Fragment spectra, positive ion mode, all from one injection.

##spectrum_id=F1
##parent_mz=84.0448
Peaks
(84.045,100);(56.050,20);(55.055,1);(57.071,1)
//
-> Unassigned. RT = 7.3 min Collision energy 30.

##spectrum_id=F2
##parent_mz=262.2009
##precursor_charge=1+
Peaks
(262.201,100) "precursor";(244.190,17) "C13H26NO3+";(116.071,14) "C5H10NO2+";(120.081,10) "C8H10N+";(188.070,6);
(88.076,3) "C4H10NO+";(106.087,2) "C4H12NO2+";(205.097,2);(70.066,2) "C4H8N+";(102.092,1) "C5H12NO+";
(245.193,1);(132.081,1) "C9H10N+"
//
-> Composition C13H28NO4+; not identified further. Confidence 0.96. RT = 7.3 min Collision energy 30.

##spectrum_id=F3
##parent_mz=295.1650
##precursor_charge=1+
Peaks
(136.076,100) "C8H10NO+";(120.081,10) "C8H10N+";(86.097,5) "C5H12N+";(166.086,4) "C9H12NO2+";(137.079,4)
//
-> H-Tyr-Leu-OH, C15H22N2O4, [M+H]+, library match (level 2). SMILES CC(C)CC(NC(=O)C(N)Cc1ccc(O)cc1)C(=O)O The isomer H-Tyr-Ile-OH (CCC(C)C(NC(=O)C(N)Cc1ccc(O)cc1)C(=O)O) fits about as well. Belongs to Organic acids and derivatives / Carboxylic acids and derivatives. RT = 7.3 min Collision energy 30.

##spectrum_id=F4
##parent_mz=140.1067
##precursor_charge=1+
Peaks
(100.076,100) "C5H10NO+";(140.107,41) "precursor";(98.060,20) "C5H8NO+";(98.984,16);(108.081,13) "C7H10N+";
(94.065,8) "C6H8N+";(116.965,5);(74.097,5) "C4H12N+";(122.060,4);(112.076,4) "C6H10NO+"
//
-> Composition C8H14NO+; not identified further. Confidence 0.99. RT = 7.3 min Collision energy 30.

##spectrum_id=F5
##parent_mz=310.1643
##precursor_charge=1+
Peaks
(85.029,100) "C4H5O2+";(121.065,24) "C8H9O+";(310.165,21) "precursor";(251.091,12) "C13H15O5+";(60.082,11) "C3H10N+"
//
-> Composition C16H24NO5+; not identified further. Confidence 0.94. RT = 7.3 min Collision energy 30.

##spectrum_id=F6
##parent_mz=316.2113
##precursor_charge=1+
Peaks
(102.092,100) "C5H12NO+";(316.211,24) "precursor";(123.117,23) "C9H15+";(62.061,6) "C2H8NO+"
//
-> Composition C16H30NO5+; not identified further. Class: Fatty Acyls. Confidence 0.96. RT = 7.4 min Collision energy 30.

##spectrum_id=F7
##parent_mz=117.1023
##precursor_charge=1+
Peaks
(72.081,100) "C4H10N+";(72.045,46) "C3H6NO+";(70.066,32) "C4H8N+";(59.074,10);(55.055,7) "C4H7+";
(58.066,6) "C3H8N+"
//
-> Composition C5H13N2O+; not identified further. Confidence 1.00. RT = 7.4 min Collision energy 30.

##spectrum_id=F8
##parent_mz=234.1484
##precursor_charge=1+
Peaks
(234.149,100) "precursor";(104.071,26) "C4H10NO2+";(216.139,23) "C14H18NO+";(176.107,20) "C11H14NO+";(192.138,20) "C12H18NO+";
(148.076,13) "C9H10NO+";(59.050,4) "C3H7O+";(188.107,4) "C12H14NO+";(146.117,4) "C7H16NO2+";(192.102,3) "C11H14NO2+";
(190.123,3) "C12H16NO+";(86.097,3) "C5H12N+";(104.107,3) "C5H14NO+";(211.940,3)
//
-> Composition C14H20NO2+; not identified further. Confidence 0.90. RT = 7.4 min Collision energy 30.

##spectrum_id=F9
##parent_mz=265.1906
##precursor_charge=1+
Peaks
(265.191,100) "precursor";(72.081,43) "C4H10N+";(84.081,27) "C5H10N+";(182.117,8) "C10H16NO2+";(166.086,6) "C9H12NO2+";
(120.081,4) "C8H10N+";(98.097,2) "C6H12N+"
//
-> Composition C15H25N2O2+; not identified further. Confidence 0.97. RT = 7.4 min Collision energy 30.

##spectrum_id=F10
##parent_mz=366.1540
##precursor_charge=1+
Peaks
(190.123,100) "C12H16NO+";(191.126,8);(366.154,6) "precursor";(174.091,6) "C11H12NO+"
//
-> Likely formula C18H23NO7 ([M+H]+, ion C18H24NO7+). Confidence 0.93. RT = 7.5 min Collision energy 30.

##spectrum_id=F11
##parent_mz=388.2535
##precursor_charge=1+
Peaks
(89.060,100) "C4H9O2+ (*CCOCCO)";(133.086,62) "C6H13O3+ (*CCOCCOCCO)";(177.112,11) "C8H17O4+ (*CCOCCOCCOCCO)";(107.071,5) "C4H11O3+ (*OCCOCCO)"
//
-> Octaethylene glycol, OCCOCCOCCOCCOCCOCCOCCOCCO; C16H34O9, [M+NH4]+. No standard was run. Class: Organooxygen compounds. Confidence 0.91. RT = 7.5 min Collision energy 30.
Possible structures for C16H34O9 [M+NH4]+ (probability): Octaethylene glycol, OCCOCCOCCOCCOCCOCCOCCOCCO 0.91; something else 0.09

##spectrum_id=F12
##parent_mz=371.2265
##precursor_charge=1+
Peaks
(89.060,100) "C4H9O2+ (*CCOCCO)";(133.086,36) "C6H13O3+ (*CCOCCOCCO)";(86.097,4)
//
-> Octaethylene glycol, OCCOCCOCCOCCOCCOCCOCCOCCO; C16H34O9, [M+H]+. No standard was run. Class: Organooxygen compounds. Confidence 0.91. RT = 7.5 min Collision energy 30.
Possible structures for C16H34O9 [M+H]+ (probability): Octaethylene glycol, OCCOCCOCCOCCOCCOCCOCCOCCO 0.91; something else 0.09

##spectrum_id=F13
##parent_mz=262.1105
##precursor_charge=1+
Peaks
(116.071,100) "C5H10NO2+";(120.081,79) "C8H10N+";(262.111,63) "precursor";(132.011,56) "C4H6NO2S+";(132.996,34) "C4H5O3S+";
(245.086,23) "C11H17O4S+";(95.086,22) "C7H11+";(216.107,21) "C10H18NO2S+";(140.107,19) "C8H14NO+";(198.094,16);
(158.118,15) "C8H16NO2+";(86.991,8) "C3H3OS+";(70.066,8) "C4H8N+";(181.068,8) "C10H13OS+"
//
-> Likely formula C11H19NO4S ([M+H]+, ion C11H20NO4S+). Class: Carboxylic acids and derivatives. Confidence 0.91. RT = 7.6 min Collision energy 30.
Possible structures for C11H19NO4S [M+H]+ (probability): O=C(O)CCCCCCC1NC(C(=O)O)CS1 (in silico) 0.15; something else 0.85

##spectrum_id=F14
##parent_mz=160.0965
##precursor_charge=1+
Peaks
(76.040,100) "C2H6NO2+";(85.065,70) "C5H9O+";(57.071,60) "C4H9+";(118.065,38);(114.092,25) "C6H12NO+";
(72.081,23) "C4H10N+";(160.097,14) "precursor";(131.974,14);(69.071,12) "C5H9+";(113.964,12);
(145.052,11);(86.097,11) "C5H12N+";(132.081,11);(132.066,7) "C5H10NO3+"
//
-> Likely formula C7H13NO3 ([M+H]+, ion C7H14NO3+). Class: Carboxylic acids and derivatives. Confidence 0.96. RT = 7.6 min Collision energy 30.
Possible structures for C7H13NO3 [M+H]+ (probability): Gly-C5:0, CCCCC(=O)NCC(=O)O 0.29; Isovalerylglycine, CC(C)CC(=O)NCC(=O)O 0.15; 2-methylbutyrylglycine, CCC(C)C(=O)NCC(=O)O 0.05; something else 0.51

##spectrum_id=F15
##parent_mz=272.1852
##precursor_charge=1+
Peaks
(58.066,100) "C3H8N+";(272.185,74) "precursor";(123.117,28) "C9H15+";(156.042,16) "C7H8O4+•";(140.143,14) "C9H18N+";
(84.081,7) "C5H10N+";(115.039,5) "C5H7O3+";(81.070,5) "C6H9+"
//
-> Likely formula C14H25NO4 ([M+H]+, ion C14H26NO4+). Class: Fatty Acyls. Confidence 0.97. RT = 7.6 min Collision energy 30.
Possible structures for C14H25NO4 [M+H]+ (probability): COC(=O)CCC(=O)OC1CC(C)(C)NC(C)(C)C1 0.25; CC1(C)CC(OC(=O)CCCC(=O)O)CC(C)(C)N1 0.23; CC(CC(=O)OC1CC(C)(C)NC(C)(C)C1)C(=O)O 0.04; something else 0.48

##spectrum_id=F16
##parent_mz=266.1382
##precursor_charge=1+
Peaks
(85.029,100) "C4H5O2+ acylcarnitine marker";(207.065,23) "C11H11O4+ (*CC(CC(=O)O)OC(=O)c1ccccc1)";(266.139,19) "precursor";(60.081,7) "C3H10N+ protonated trimethylamine";(105.034,7) "C7H5O+ benzoyl"
//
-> C14H20NO4, seen as [M]+. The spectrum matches Benzoyl-carnitine, C[N+](C)(C)CC(CC(=O)O)OC(=O)c1ccccc1 (MSI level 2). Belongs to Benzenoids / Benzene and substituted derivatives. RT = 7.6 min Collision energy 30.

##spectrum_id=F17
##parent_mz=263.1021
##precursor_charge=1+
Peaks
(157.076,100) "C10H9N2+";(175.086,59) "C10H11N2O+";(221.092,30) "C11H13N2O3+";(203.081,22) "C11H11N2O2+";(116.071,18) "C5H10NO2+";
(120.081,16) "C8H10N+";(158.060,10) "C10H8NO+";(217.098,7) "C12H13N2O2+";(245.090,7);(158.079,5);
(130.065,5) "C9H8N+";(176.090,5)
//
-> Likely formula C13H14N2O4 ([M+H]+, ion C13H15N2O4+). Class: Indoles and derivatives. Confidence 0.99. RT = 7.7 min Collision energy 30.
Possible structures for C13H14N2O4 [M+H]+ (probability): CC(=O)N1C(C(=O)O)CC2(O)c3ccccc3NC12 0.40; 2-acetamido-3-(2-oxo-1,3-dihydroindol-3-yl)propanoic acid, CC(=O)NC(CC1C(=O)Nc2ccccc21)C(=O)O 0.16; something else 0.44

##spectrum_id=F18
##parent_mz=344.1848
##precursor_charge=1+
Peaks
(344.185,100) "precursor";(58.066,55) "C3H8N+";(175.075,21) "C11H11O2+";(299.128,20) "C18H19O4+";(137.060,17) "C8H9O2+";
(301.143,7);(302.144,7);(151.075,5) "C9H11O2+";(86.097,3) "C5H12N+";(267.101,2)
//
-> Tembetarine, COc1ccc(CC2c3cc(O)c(OC)cc3CC[N+]2(C)C)cc1O or a close isomer (C20H26NO4, [M]+). Class: Isoquinolines and derivatives. Confidence 0.90. RT = 7.7 min Collision energy 30.
Possible structures for C20H26NO4 [M]+ (probability): Tembetarine, COc1ccc(CC2c3cc(O)c(OC)cc3CC[N+]2(C)C)cc1O 0.09; COc1cc(CC2c3cc(O)c(OC)cc3CC[N+]2(C)C)ccc1O 0.09; COc1ccc(CC2c3cc(OC)c(O)cc3CC[N+]2(C)C)cc1O 0.03; something else 0.79

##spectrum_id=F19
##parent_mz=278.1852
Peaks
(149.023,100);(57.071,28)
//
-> Not annotated. RT = 7.7 min Collision energy 30.

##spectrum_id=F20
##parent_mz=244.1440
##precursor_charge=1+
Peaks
(95.061,100) "C5H7N2+";(112.087,70) "C5H10N3+";(244.144,59) "precursor";(113.035,14);(226.133,13);
(86.097,8) "C5H12N+";(112.051,8) "C4H6N3O+";(57.071,8) "C4H9+";(105.070,4) "C8H9+"
//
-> Likely formula C14H17N3O ([M+H]+, ion C14H18N3O+). Class: Fatty Acyls. Confidence 0.97. RT = 7.7 min Collision energy 30.

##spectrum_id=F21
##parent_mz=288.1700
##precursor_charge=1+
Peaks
(229.097,100) "C13H13N2O2+";(60.081,39) "C3H10N+";(156.081,21) "C11H10N+";(183.092,20) "C12H11N2+";(230.100,8);
(168.081,8) "C12H10N+";(288.170,8) "precursor"
//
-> Best ion formula, uncertain: C16H22N3O2+. Confidence 0.59. RT = 7.7 min Collision energy 30.
Possible structures for C16H22N3O2 [M]+ (probability): C[N+](C)(C)CC1NC(C(=O)O)Cc2c1[nH]c1ccccc21 (in silico) 0.20; something else 0.80

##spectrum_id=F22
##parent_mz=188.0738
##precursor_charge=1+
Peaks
(188.074,100) "precursor";(84.081,64) "C5H10N+";(142.068,44) "C7H12NS+";(105.001,15) "C3H5O2S+";(86.990,12) "C3H3OS+";
(58.996,5) "C2H3S+";(88.022,5) "C3H6NS+";(57.071,5) "C4H9+";(86.006,4) "C3H4NS+";(142.123,3)
//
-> Composition C8H14NO2S+; not identified further. Class: Carboxylic acids and derivatives. Confidence 0.98. RT = 7.8 min Collision energy 30.

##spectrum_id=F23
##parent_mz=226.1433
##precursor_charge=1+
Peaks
(109.101,100) "C8H13+";(76.040,42) "C2H6NO2+";(123.117,38) "C9H15+";(180.138,15) "C11H18NO+";(151.112,13) "C10H15O+";
(226.143,10) "precursor";(69.070,9) "C5H9+";(158.081,8) "C7H12NO3+";(170.081,7) "C8H12NO3+";(81.070,6) "C6H9+";
(110.105,6);(133.101,6) "C10H13+";(107.086,5) "C8H11+";(112.076,5) "C6H10NO+"
//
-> Composition C12H20NO3+; not identified further. Class: Carboxylic acids and derivatives. Confidence 1.00. RT = 7.8 min Collision energy 30.

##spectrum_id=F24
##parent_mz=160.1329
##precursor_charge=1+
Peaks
(114.128,100) "C7H16N+";(118.065,6);(115.131,4);(72.081,4) "C4H10N+";(160.133,4) "precursor"
//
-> Composition C8H18NO2+; not identified further. Class: Carboxylic acids and derivatives. Confidence 1.00. RT = 7.8 min Collision energy 30.

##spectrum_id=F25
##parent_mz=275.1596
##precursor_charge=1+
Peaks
(86.097,100) "C5H12N+";(146.117,53) "C7H16NO2+";(116.071,48) "C5H10NO2+";(84.045,19) "C4H6NO+";(126.128,17);
(130.050,10) "C5H8NO3+";(258.134,8) "C12H20NO5+";(104.053,8);(70.066,8) "C4H8N+";(198.113,8) "C10H16NO3+";
(212.128,7) "C11H18NO3+"
//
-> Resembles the [M+H]+ spectrum of gamma-Glutamylleucine (CC(C)CC(N=C(O)CCC(N)C(=O)O)C(=O)O, m/z 261.1445); the precursor differs by +CH2. Ion C12H23N2O5+, neutral C12H22N2O5. Treat the relationship as a lead only. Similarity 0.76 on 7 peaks. RT = 7.9 min Collision energy 30.

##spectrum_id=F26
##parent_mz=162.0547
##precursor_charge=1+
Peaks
(162.055,100) "precursor";(105.034,97) "C7H5O+";(139.982,28);(134.060,23) "C8H8NO+";(118.065,20) "C8H8N+";
(116.071,20);(134.081,19);(74.060,12);(120.065,12);(144.065,10);
(102.055,10);(120.081,10);(144.081,10);(115.131,9)
//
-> Composition C9H8NO2+; not identified further. Confidence 0.96. RT = 7.9 min Collision energy 30.
Possible structures (probability): 2-phenyloxazol-5(4H)-one, O=C1CN=C(c2ccccc2)O1 as [M+H]+ 0.10; N-Methylphthalimide, CN1C(=O)c2ccccc2C1=O as [M+H]+ 0.04; Hippuric acid, O=C(O)CNC(=O)c1ccccc1 as [M+H-H2O]+ 0.03; something else 0.83

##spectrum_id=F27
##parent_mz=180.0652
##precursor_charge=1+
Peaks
(105.034,100) "C7H5O+";(56.966,6);(106.037,5);(180.065,5) "precursor"
//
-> Composition C9H10NO3+; not identified further. Class: Benzene and substituted derivatives. Confidence 1.00. RT = 7.9 min Collision energy 30.

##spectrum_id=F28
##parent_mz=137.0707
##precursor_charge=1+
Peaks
(94.065,100) "C6H8N+";(137.070,85) "precursor";(81.070,61) "C6H9+";(95.086,37);(110.060,35) "C6H8NO+";
(91.055,31);(120.045,29) "C7H6NO+";(73.065,20);(110.035,20);(55.019,19) "C3H3O+";
(73.029,18);(109.065,16);(119.035,16);(55.055,15) "C4H7+"
//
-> Composition C7H9N2O+; not identified further. Confidence 0.99. RT = 7.9 min Collision energy 30.

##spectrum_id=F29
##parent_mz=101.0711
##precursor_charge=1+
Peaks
(60.045,100) "C2H6NO+";(58.029,76) "C2H4NO+";(69.034,55);(85.029,33);(74.061,19) "C3H8NO+";
(61.040,14);(82.065,13);(56.050,12) "C3H6N+";(98.060,11)
//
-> Composition C4H9N2O+; not identified further. Confidence 0.99. RT = 8.0 min Collision energy 30.

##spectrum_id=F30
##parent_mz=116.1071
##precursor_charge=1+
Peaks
(70.066,100) "C4H8N+";(72.045,14) "C3H6NO+";(60.045,9) "C2H6NO+";(116.107,4) "precursor"
//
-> Composition C6H14NO+; not identified further. Confidence 0.99. RT = 8.0 min Collision energy 30.

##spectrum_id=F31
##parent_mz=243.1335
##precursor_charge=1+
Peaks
(86.097,100) "C5H12N+";(132.102,78) "C6H14NO2+";(84.045,63) "C4H6NO+";(197.128,54) "C10H17N2O2+";(70.066,16) "C4H8N+";
(112.051,10);(121.029,8) "C7H5O2+";(129.066,7) "C5H9N2O2+";(141.066,6) "C6H9N2O2+";(243.135,5) "precursor"
//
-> Composition C11H19N2O4+; not identified further. Class: Carboxylic acids and derivatives. Confidence 1.00. RT = 8.0 min Collision energy 30.

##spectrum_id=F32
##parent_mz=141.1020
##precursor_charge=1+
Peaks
(100.076,100) "C5H10NO+"
//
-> Composition C7H13N2O+; not identified further. Confidence 1.00. RT = 8.0 min Collision energy 30.

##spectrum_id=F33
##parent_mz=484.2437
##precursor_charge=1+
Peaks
(234.112,100) "C13H16NO3+";(177.054,69) "C10H9O3+";(220.097,57) "C12H14NO3+";(308.196,44);(484.242,44) "precursor";
(322.212,32) "C17H28N3O3+";(163.038,19) "C7H5N3O2+•";(70.066,11) "C4H8N+";(248.128,10) "C14H18NO3+";(305.187,9) "C17H25N2O3+";
(86.097,9) "C5H12N+";(291.170,8);(72.081,5) "C4H10N+";(323.214,4)
//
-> Composition C26H34N3O6+; not identified further. Confidence 1.00. RT = 8.1 min Collision energy 30.

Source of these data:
Source: Mus musculus
Mass spectrometer: Thermo Q Exactive Orbitrap
Study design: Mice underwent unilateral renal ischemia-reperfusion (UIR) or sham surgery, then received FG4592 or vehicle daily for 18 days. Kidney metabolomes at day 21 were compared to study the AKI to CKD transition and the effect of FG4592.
Strain: C57BL/6
Method: positive mode
Treatment: sham surgery
Time: day 21 after surgery
Material: kidney
Title: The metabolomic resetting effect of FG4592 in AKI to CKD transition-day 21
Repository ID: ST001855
